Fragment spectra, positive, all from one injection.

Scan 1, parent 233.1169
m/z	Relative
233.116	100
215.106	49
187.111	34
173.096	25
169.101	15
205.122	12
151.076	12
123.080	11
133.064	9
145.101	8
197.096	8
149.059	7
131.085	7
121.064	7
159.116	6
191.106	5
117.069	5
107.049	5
The ion is C14H17O3+. It comes off at 8.7 min.
Assigned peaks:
107.049 C7H7O+
117.069 C9H9+
121.064 C8H9O+
123.080 C8H11O+
131.085 C10H11+
133.064 C9H9O+
145.101 C11H13+ (loss of C3H4O3)
149.059 C9H9O2+ (loss of C5H8O)
151.076 C9H11O2+ (loss of C5H6O)
159.116 C12H15+ (loss of C2H2O3)
169.101 C13H13+ (loss of CH2O2 + H2O)
173.096 C12H13O+ (loss of C2H4O2)
187.111 C13H15O+ (loss of CH2O2)
191.106 C12H15O2+ (loss of C2H2O)
197.096 C14H13O+ (loss of 2 H2O)
205.122 C13H17O2+ (loss of CO)
215.106 C14H15O2+ (loss of H2O)
233.116 precursor

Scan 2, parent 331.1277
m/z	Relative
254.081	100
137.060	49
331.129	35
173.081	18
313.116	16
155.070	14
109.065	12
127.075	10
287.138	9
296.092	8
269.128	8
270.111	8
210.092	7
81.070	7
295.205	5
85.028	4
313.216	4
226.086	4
Tentative composition C17H19N2O5+. It comes off at 8.6 min.
Assigned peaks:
81.070 C6H9+
85.028 C4H5O2+
109.065 C7H9O+
127.075 C7H11O2+
137.060 C8H9O2+
155.070 C8H11O3+
173.081 C8H13O4+
210.092 C14H12NO+
254.081 C15H12NO3+ (loss of C2H7NO2)
269.128 C16H17N2O2+ (loss of CH2O3)
270.111 C16H16NO3+ (loss of CH3NO2)
287.138 C16H19N2O3+ (loss of CO2)
296.092 C17H14NO4+ (loss of H2O + NH3)
331.129 precursor

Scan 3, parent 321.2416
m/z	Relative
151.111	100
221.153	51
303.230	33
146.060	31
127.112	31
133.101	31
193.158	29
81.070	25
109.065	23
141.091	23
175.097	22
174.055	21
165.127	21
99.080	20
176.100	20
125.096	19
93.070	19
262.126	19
The ion is C20H33O3+. It comes off at 9.0 min.
Assigned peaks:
81.070 C6H9+
93.070 C7H9+
99.080 C6H11O+
109.065 C7H9O+
125.096 C8H13O+
127.112 C8H15O+
133.101 C10H13+
141.091 C8H13O2+
151.111 C10H15O+
165.127 C11H17O+
193.158 C13H21O+
221.153 C14H21O2+

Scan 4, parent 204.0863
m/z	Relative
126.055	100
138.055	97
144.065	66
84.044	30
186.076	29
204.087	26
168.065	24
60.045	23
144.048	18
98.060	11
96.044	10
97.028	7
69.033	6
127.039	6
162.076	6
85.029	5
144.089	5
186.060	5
Neutral formula C8H15NO6 ([M+H-H2O]+); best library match N-acetylglucosamine, SMILES CC(=O)NC1C(O)OC(CO)C(O)C1O. Could also be N-Acetyl-D-Mannosamine (CC(=O)NC(C=O)C(O)C(O)C(O)CO). Class: Organic oxygen compounds > Organooxygen compounds. It comes off at 8.6 min.
Assigned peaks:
60.045 C2H6NO+
69.033 C4H5O+
84.044 C4H6NO+
96.044 C5H6NO+
97.028 C5H5O2+
98.060 C5H8NO+
126.055 C6H8NO2+ (loss of C2H6O3)
127.039 C6H7O3+ (loss of C2H7NO2)
138.055 C7H8NO2+ (loss of CH6O3)
144.065 C6H10NO3+ (loss of C2H4O2)
162.076 C6H12NO4+ (loss of C2H2O)
168.065 C8H10NO3+ (loss of 2 H2O)
186.076 C8H12NO4+ (loss of H2O)
204.087 precursor

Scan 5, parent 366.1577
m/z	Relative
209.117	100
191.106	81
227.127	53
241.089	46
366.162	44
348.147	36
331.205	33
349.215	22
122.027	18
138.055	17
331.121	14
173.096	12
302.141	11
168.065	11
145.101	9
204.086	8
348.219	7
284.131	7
Ion C15H28NO7S+, likely [M+H]+ of C15H27NO7S; structure open. Likely class: Carboxylic acids and derivatives. It comes off at 8.8 min.
Assigned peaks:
122.027 C3H8NO2S+
138.055 C7H8NO2+
145.101 C11H13+
168.065 C8H10NO3+
173.096 C12H13O+
191.106 C12H15O2+
204.086 C8H14NO5+
209.117 C12H17O3+
227.127 C12H19O4+
241.089 C12H17O3S+
284.131 C14H22NO3S+ (loss of CH6O4)
302.141 C14H24NO4S+ (loss of CH2O2 + H2O)
331.121 C15H23O6S+ (loss of H2O + NH3)
348.147 C15H26NO6S+ (loss of H2O)

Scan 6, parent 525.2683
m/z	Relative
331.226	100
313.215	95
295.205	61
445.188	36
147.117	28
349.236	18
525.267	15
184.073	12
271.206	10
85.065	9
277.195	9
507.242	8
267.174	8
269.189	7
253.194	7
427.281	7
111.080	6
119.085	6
The ion is C27H41O10+. Likely class: Steroids and steroid derivatives. It comes off at 9.0 min.
Assigned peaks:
85.065 C5H9O+
111.080 C7H11O+
119.085 C9H11+
147.117 C11H15+
184.073 C9H12O4+•
253.194 C19H25+
267.174 C19H23O+
269.189 C19H25O+
271.206 C19H27O+
277.195 C21H25+
295.205 C21H27O+
313.215 C21H29O2+
331.226 C21H31O3+
349.236 C21H33O4+
525.267 precursor

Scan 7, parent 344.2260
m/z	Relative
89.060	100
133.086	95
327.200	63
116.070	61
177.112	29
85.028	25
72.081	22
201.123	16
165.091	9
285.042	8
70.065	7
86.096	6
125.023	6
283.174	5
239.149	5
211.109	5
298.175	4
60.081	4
The ion is C14H34NO8+. Likely class: Organooxygen compounds. It comes off at 8.8 min.
Assigned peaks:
85.028 C4H5O2+
89.060 C4H9O2+
125.023 C6H5O3+
133.086 C6H13O3+
165.091 C10H13O2+
177.112 C8H17O4+
239.149 C10H23O6+
327.200 C14H31O8+ (loss of NH3)

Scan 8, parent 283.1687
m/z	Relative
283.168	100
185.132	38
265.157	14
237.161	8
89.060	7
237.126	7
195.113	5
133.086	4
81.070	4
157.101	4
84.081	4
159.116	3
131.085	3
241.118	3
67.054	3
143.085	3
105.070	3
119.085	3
The ion is C19H23O2+. It comes off at 8.8 min.
Structure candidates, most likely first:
adrenosterone, CC12CC(=O)C3C(CCC4=CC(=O)CCC43C)C1CCC2=O as [M+H-H2O]+ 0.07
C=C1CC2(C)C(=O)C=CC2C2CCC3=CC(=O)CCC3C12 as [M+H]+ 0.05
C=C1CC2C(CCC3(C)C(=O)CCC23)C2C=CC(=O)C=C12 as [M+H]+ 0.04
none of these 0.84
Assigned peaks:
67.054 C5H7+
81.070 C6H9+
105.070 C8H9+
119.085 C9H11+
131.085 C10H11+
143.085 C11H11+
157.101 C12H13+
159.116 C12H15+
185.132 C14H17+ (loss of C5H6O2)
283.168 precursor

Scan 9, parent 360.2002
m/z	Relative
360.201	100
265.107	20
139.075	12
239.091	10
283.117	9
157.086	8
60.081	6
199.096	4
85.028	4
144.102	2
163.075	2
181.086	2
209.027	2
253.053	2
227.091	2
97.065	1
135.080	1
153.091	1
Ion C17H30NO7+, likely [M+H]+ of C17H29NO7; structure open. Likely class: Fatty Acyls. It comes off at 8.9 min.
Assigned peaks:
60.081 C3H10N+
85.028 C4H5O2+
97.065 C6H9O+
135.080 C9H11O+
139.075 C8H11O2+
144.102 C7H14NO2+
153.091 C9H13O2+
157.086 C8H13O3+
163.075 C10H11O2+
181.086 C10H13O3+
199.096 C10H15O4+
227.091 C11H15O5+
265.107 C14H17O5+ (loss of C3H13NO2)
283.117 C14H19O6+ (loss of C3H11NO)
360.201 precursor

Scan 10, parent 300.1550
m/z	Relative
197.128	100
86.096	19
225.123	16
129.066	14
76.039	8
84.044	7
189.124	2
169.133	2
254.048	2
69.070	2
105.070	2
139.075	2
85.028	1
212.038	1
The ion is C13H22N3O5+. Likely class: Polypeptides. It comes off at 8.7 min.
Assigned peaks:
76.039 C2H6NO2+
84.044 C4H6NO+
86.096 C5H12N+
129.066 C5H9N2O2+
197.128 C10H17N2O2+
225.123 C11H17N2O3+ (loss of C2H5NO2)

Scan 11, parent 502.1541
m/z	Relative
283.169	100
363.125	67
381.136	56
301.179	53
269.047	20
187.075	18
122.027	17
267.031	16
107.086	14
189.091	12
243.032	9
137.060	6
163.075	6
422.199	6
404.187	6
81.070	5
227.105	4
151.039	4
Ion C22H32NO8S2+, likely [M+H]+ of C22H31NO8S2; structure open. It comes off at 9.0 min.
Assigned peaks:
81.070 C6H9+
107.086 C8H11+
122.027 C3H8NO2S+
137.060 C8H9O2+
163.075 C10H11O2+
187.075 C12H11O2+
189.091 C12H13O2+
243.032 C10H11O5S+
269.047 C12H13O5S+
283.169 C19H23O2+
301.179 C19H25O3+
363.125 C19H23O5S+
381.136 C19H25O6S+
404.187 C22H30NO4S+ (loss of H2O4S)
422.199 C22H32NO5S+ (loss of SO3)

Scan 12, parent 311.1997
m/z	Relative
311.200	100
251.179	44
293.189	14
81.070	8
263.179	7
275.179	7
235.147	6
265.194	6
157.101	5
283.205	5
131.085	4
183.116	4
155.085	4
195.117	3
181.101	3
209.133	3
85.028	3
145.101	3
The ion is C21H27O2+. Likely class: Steroids and steroid derivatives. It comes off at 8.8 min.
Assigned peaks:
81.070 C6H9+
85.028 C4H5O2+
131.085 C10H11+
145.101 C11H13+
155.085 C12H11+
157.101 C12H13+
181.101 C14H13+
183.116 C14H15+
195.117 C15H15+
209.133 C16H17+
235.147 C18H19+ (loss of C3H8O2)
251.179 C19H23+ (loss of C2H4O2)
263.179 C20H23+ (loss of CH4O2)
265.194 C20H25+ (loss of CH2O2)
275.179 C21H23+ (loss of 2 H2O)
283.205 C20H27O+ (loss of CO)
293.189 C21H25O+ (loss of H2O)
311.200 precursor

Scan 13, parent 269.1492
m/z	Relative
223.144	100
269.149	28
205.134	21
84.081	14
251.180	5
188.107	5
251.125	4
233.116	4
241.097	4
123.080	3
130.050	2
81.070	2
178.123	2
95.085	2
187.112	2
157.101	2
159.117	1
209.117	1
Ion C13H21N2O4+, likely [M+H]+ of C13H20N2O4; structure open. Likely class: Carboxylic acids and derivatives. It comes off at 9.0 min.
Structure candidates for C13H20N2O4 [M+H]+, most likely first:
C#CC1CCOC1C(=O)NCCCCC(N)C(=O)O 0.10
none of these 0.90
Assigned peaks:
84.081 C5H10N+
188.107 C12H14NO+ (loss of CH7NO3)
205.134 C12H17N2O+ (loss of CH2O2 + H2O)
223.144 C12H19N2O2+ (loss of CH2O2)
269.149 precursor

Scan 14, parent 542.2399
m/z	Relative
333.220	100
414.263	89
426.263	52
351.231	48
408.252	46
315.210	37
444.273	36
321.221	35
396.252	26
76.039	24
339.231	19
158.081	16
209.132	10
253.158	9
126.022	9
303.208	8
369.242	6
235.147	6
The ion is C26H40NO9S+. Likely class: Steroids and steroid derivatives. It comes off at 8.9 min.
Assigned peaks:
76.039 C2H6NO2+
126.022 C2H8NO3S+
158.081 C7H12NO3+
209.132 C16H17+
235.147 C18H19+
253.158 C18H21O+
315.210 C24H27+
321.221 C23H29O+
333.220 C24H29O+
339.231 C23H31O2+
351.231 C24H31O2+
369.242 C24H33O3+
396.252 C25H34NO3+
414.263 C25H36NO4+
444.273 C26H38NO5+ (loss of H2O4S)

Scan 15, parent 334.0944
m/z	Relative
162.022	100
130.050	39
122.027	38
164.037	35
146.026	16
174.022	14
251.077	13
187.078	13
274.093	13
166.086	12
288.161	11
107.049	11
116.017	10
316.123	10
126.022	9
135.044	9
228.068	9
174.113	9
Ion C13H20NO7S+, likely [M+H]+ of C13H19NO7S; structure open. Likely class: Carboxylic acids and derivatives. It comes off at 8.9 min.
Assigned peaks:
107.049 C7H7O+
116.017 C4H6NOS+
122.027 C3H8NO2S+
126.022 C2H8NO3S+
130.050 C5H8NO3+
135.044 C8H7O2+
146.026 C5H8NO2S+
162.022 C5H8NO3S+
164.037 C5H10NO3S+
166.086 C9H12NO2+
174.022 C6H8NO3S+
174.113 C8H16NO3+
187.078 C9H15O2S+
228.068 C10H14NO3S+

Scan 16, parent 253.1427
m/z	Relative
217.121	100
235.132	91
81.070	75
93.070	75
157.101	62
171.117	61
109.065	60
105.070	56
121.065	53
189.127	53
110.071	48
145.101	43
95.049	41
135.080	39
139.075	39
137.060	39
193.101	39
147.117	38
The ion is C14H21O4+. It comes off at 8.8 min.
Assigned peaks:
81.070 C6H9+
93.070 C7H9+
95.049 C6H7O+
105.070 C8H9+
109.065 C7H9O+
121.065 C8H9O+
135.080 C9H11O+
137.060 C8H9O2+
139.075 C8H11O2+
145.101 C11H13+
147.117 C11H15+
157.101 C12H13+ (loss of C2H8O4)
171.117 C13H15+ (loss of CH6O4)
189.127 C13H17O+ (loss of CH2O2 + H2O)
217.121 C14H17O2+ (loss of 2 H2O)
235.132 C14H19O3+ (loss of H2O)

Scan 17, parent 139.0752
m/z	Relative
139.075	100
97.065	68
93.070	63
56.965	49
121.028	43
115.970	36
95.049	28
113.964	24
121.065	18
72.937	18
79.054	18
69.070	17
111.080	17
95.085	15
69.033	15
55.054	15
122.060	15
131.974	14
The ion is C8H11O2+. It comes off at 8.6 min.
Assigned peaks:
55.054 C4H7+ (loss of C4H4O2)
69.033 C4H5O+ (loss of C4H6O)
69.070 C5H9+ (loss of C3H2O2)
79.054 C6H7+ (loss of C2H4O2)
93.070 C7H9+ (loss of CH2O2)
95.049 C6H7O+ (loss of C2H4O)
95.085 C7H11+ (loss of CO2)
97.065 C6H9O+ (loss of C2H2O)
111.080 C7H11O+ (loss of CO)
121.065 C8H9O+ (loss of H2O)
139.075 precursor

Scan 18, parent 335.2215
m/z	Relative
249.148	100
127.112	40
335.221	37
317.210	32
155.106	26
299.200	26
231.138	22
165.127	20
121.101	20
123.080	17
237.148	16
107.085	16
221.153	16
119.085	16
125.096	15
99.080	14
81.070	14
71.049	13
The ion is C20H31O4+. It comes off at 8.9 min.
Assigned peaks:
71.049 C4H7O+
81.070 C6H9+
99.080 C6H11O+
107.085 C8H11+
119.085 C9H11+
121.101 C9H13+
123.080 C8H11O+
125.096 C8H13O+
127.112 C8H15O+
155.106 C9H15O2+
165.127 C11H17O+
221.153 C14H21O2+
231.138 C15H19O2+
237.148 C14H21O3+ (loss of C6H10O)
249.148 C15H21O3+ (loss of C5H10O)
299.200 C20H27O2+ (loss of 2 H2O)
317.210 C20H29O3+ (loss of H2O)
335.221 precursor

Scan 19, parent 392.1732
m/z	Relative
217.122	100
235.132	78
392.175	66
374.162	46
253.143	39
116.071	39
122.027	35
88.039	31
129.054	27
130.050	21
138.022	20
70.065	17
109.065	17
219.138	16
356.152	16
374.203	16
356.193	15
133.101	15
Tentative composition C17H30NO7S+. It comes off at 8.8 min.
Assigned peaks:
70.065 C4H8N+
88.039 C3H6NO2+
109.065 C7H9O+
116.071 C5H10NO2+
122.027 C3H8NO2S+
129.054 C6H9O3+
130.050 C5H8NO3+
133.101 C10H13+
138.022 C3H8NO3S+
217.122 C14H17O2+
219.138 C14H19O2+
235.132 C14H19O3+
253.143 C14H21O4+
356.152 C17H26NO5S+ (loss of 2 H2O)
374.162 C17H28NO6S+ (loss of H2O)
392.175 precursor

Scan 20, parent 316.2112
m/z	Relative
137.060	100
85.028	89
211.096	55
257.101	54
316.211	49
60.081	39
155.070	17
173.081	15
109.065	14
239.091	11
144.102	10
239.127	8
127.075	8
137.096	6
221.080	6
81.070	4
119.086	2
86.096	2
Fragments are those of a acylcarnitine. Mass fits CAR 9:1;O, C16H29NO5, as [M+H]+. Only the carbons, unsaturation and extra oxygens of the chain are known. It comes off at 8.7 min.
Assigned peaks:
60.081 C3H10N+
81.070 C6H9+
85.028 C4H5O2+
109.065 C7H9O+
127.075 C7H11O2+
137.060 C8H9O2+
137.096 C9H13O+
144.102 C7H14NO2+
155.070 C8H11O3+
173.081 C8H13O4+
239.127 C13H19O4+ (loss of C3H11NO)
316.211 precursor

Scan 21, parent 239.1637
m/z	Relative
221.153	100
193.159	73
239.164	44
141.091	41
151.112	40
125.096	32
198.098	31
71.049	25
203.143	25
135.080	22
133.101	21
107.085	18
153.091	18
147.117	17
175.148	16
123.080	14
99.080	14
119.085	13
Ion C14H23O3+, likely [M+H]+ of C14H22O3; structure open. It comes off at 9.0 min.
Assigned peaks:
71.049 C4H7O+
99.080 C6H11O+
107.085 C8H11+
119.085 C9H11+
123.080 C8H11O+
125.096 C8H13O+
133.101 C10H13+
135.080 C9H11O+
141.091 C8H13O2+ (loss of C6H10O)
147.117 C11H15+ (loss of C3H8O3)
151.112 C10H15O+ (loss of C4H8O2)
153.091 C9H13O2+ (loss of C5H10O)
175.148 C13H19+ (loss of CH2O2 + H2O)
193.159 C13H21O+ (loss of CH2O2)
203.143 C14H19O+ (loss of 2 H2O)
221.153 C14H21O2+ (loss of H2O)
239.164 precursor

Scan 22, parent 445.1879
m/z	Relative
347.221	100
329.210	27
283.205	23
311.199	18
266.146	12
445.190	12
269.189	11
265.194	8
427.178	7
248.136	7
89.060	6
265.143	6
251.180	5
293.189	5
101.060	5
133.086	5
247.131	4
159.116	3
Ion C21H33O8S+, likely [M+H]+ of C21H32O8S; structure open. Likely class: Steroids and steroid derivatives. It comes off at 9.1 min.
Assigned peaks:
89.060 C4H9O2+
101.060 C5H9O2+
133.086 C6H13O3+
251.180 C19H23+
265.143 C15H21O4+
265.194 C20H25+
269.189 C19H25O+
283.205 C20H27O+
347.221 C21H31O4+ (loss of H2O4S)
427.178 C21H31O7S+ (loss of H2O)
445.190 precursor

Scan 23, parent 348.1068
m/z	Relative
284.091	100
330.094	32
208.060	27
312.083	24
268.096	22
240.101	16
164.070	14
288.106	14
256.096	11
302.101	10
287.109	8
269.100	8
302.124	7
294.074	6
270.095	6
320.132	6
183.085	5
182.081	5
Ion C17H18NO7+, likely [M+H]+ of C17H17NO7; structure open. It comes off at 9.0 min.
Assigned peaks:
164.070 C9H10NO2+
182.081 C9H12NO3+
208.060 C10H10NO4+
240.101 C15H14NO2+
256.096 C15H14NO3+ (loss of C2H4O4)
268.096 C16H14NO3+ (loss of CH4O4)
284.091 C16H14NO4+ (loss of CH2O2 + H2O)

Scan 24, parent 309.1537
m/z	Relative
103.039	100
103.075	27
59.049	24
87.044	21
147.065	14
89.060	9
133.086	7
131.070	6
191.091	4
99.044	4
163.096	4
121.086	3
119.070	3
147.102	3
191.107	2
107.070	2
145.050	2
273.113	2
Tentative composition C13H25O8+. It comes off at 9.0 min.
Assigned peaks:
59.049 C3H7O+
87.044 C4H7O2+
89.060 C4H9O2+
99.044 C5H7O2+
103.039 C4H7O3+
103.075 C5H11O2+
131.070 C6H11O3+
133.086 C6H13O3+
147.065 C6H11O4+
191.091 C8H15O5+

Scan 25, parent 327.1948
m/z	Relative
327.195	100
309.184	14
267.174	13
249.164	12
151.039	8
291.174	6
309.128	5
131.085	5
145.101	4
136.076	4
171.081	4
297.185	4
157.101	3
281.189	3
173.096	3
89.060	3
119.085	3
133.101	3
The ion is C21H27O3+. It comes off at 8.7 min.
Structure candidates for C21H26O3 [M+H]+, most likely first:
CC(=O)C1=CCC2C3C=CC4=CC(=O)C(O)CC4(C)C3CCC12C 0.06
CC(=O)C1=CCC2C3C=CC4=CC(=O)CC(O)C4(C)C3CCC12C 0.04
none of these 0.90
Assigned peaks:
119.085 C9H11+
131.085 C10H11+
133.101 C10H13+
145.101 C11H13+
151.039 C8H7O3+
157.101 C12H13+
171.081 C12H11O+
173.096 C12H13O+
249.164 C19H21+ (loss of C2H6O3)
267.174 C19H23O+ (loss of C2H4O2)
281.189 C20H25O+ (loss of CH2O2)
291.174 C21H23O+ (loss of 2 H2O)
297.185 C20H25O2+ (loss of CH2O)
309.184 C21H25O2+ (loss of H2O)
327.195 precursor

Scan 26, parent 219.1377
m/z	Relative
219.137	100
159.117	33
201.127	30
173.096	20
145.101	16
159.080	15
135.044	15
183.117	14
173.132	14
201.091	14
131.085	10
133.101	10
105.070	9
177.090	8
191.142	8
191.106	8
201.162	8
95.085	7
The ion is C14H19O2+. It comes off at 8.8 min.
Assigned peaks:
95.085 C7H11+
105.070 C8H9+
131.085 C10H11+ (loss of C4H8O2)
133.101 C10H13+ (loss of C4H6O2)
135.044 C8H7O2+ (loss of C6H12)
145.101 C11H13+ (loss of C3H6O2)
159.080 C11H11O+ (loss of C3H8O)
159.117 C12H15+ (loss of C2H4O2)
173.096 C12H13O+ (loss of C2H6O)
173.132 C13H17+ (loss of CH2O2)
177.090 C11H13O2+ (loss of C3H6)
183.117 C14H15+ (loss of 2 H2O)
191.106 C12H15O2+ (loss of C2H4)
201.127 C14H17O+ (loss of H2O)
219.137 precursor

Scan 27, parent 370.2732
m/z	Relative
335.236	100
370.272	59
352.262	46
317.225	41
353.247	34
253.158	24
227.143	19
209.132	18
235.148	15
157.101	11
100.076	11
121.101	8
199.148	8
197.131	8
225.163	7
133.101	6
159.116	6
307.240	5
The ion is C24H36NO2+. Likely class: Steroids and steroid derivatives. It comes off at 8.6 min.
Assigned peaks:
100.076 C5H10NO+
121.101 C9H13+
133.101 C10H13+
157.101 C12H13+
159.116 C12H15+
197.131 C15H17+
199.148 C15H19+
209.132 C16H17+
225.163 C17H21+
227.143 C16H19O+
253.158 C18H21O+
317.225 C24H29+ (loss of 2 H2O + NH3)
335.236 C24H31O+ (loss of H2O + NH3)
352.262 C24H34NO+ (loss of H2O)
353.247 C24H33O2+ (loss of NH3)
370.272 precursor

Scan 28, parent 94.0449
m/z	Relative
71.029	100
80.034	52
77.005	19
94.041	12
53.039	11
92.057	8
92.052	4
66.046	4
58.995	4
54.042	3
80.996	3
Unknown. It comes off at 8.9 min.

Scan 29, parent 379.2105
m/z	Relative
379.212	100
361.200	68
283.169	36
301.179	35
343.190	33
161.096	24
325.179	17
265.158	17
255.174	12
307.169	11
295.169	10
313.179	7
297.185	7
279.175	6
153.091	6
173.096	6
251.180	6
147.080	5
Ion C21H31O6+, likely [M+H]+ of C21H30O6; structure open. Likely class: Steroids and steroid derivatives. It comes off at 8.8 min.
Assigned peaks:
147.080 C10H11O+
153.091 C9H13O2+
161.096 C11H13O+
173.096 C12H13O+
251.180 C19H23+
255.174 C18H23O+
265.158 C19H21O+
279.175 C20H23O+
283.169 C19H23O2+ (loss of C2H8O4)
295.169 C20H23O2+ (loss of CH8O4)
297.185 C20H25O2+ (loss of CH6O4)
301.179 C19H25O3+ (loss of C2H6O3)
307.169 C21H23O2+ (loss of H8O4)
313.179 C20H25O3+ (loss of CH6O3)
325.179 C21H25O3+ (loss of 3 H2O)
343.190 C21H27O4+ (loss of 2 H2O)
361.200 C21H29O5+ (loss of H2O)
379.212 precursor

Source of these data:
Species: Homo sapiens
Preparation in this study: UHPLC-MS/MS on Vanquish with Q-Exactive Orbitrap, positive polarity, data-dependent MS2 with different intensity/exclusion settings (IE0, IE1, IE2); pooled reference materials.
Run details: method: LC-MS/MS positive, data-dependent MS2 setting IE2; material: meconium
Dataset: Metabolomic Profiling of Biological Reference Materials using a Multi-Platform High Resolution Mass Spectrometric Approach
Tags: Metabolomics, Biofluid
